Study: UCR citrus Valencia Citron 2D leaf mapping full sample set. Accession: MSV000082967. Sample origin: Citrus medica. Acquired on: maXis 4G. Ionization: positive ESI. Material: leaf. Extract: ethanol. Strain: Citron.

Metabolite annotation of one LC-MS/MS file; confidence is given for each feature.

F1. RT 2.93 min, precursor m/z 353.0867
strong (>30%): 147.0448 [C9H7O2+]
medium (5-30%): 148.0499 165.0526
weak (<5%): 119.0277 201.0068
Call: Likely formula C16H16O9 ([M+H]+, ion C16H17O9+). This ion alone may not settle the call.

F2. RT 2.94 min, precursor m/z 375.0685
strong (>30%): 229.0316 [C7H10NaO7+] 375.0738
medium (5-30%): 85.0152 147.0426 169.0275 183.0268 192.0888 210.0059
weak (<5%): 148.0384 156.9824 211.0123 267.9367 287.0007
Call: Likely formula C16H16O9 ([M+Na]+, ion C16H16NaO9+).
Candidates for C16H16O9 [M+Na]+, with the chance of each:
- 10% COC(=O)C(CC(=O)O)C(OC(=O)C=Cc1ccc(O)cc1)C(=O)O (in silico)
- 9% COC(=O)CC(C(=O)O)C(OC(=O)C=Cc1ccc(O)cc1)C(=O)O
- 81% not listed

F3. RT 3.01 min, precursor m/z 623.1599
strong (>30%): 317.0639 [C16H13O7+]
medium (5-30%): 127.0380 [C6H7O3+] 318.0704
weak (<5%): 245.9354 271.0734 [C19H11O2+] 289.1306 319.0520 319.0729
Call: Composition C28H31O16+; not identified further.
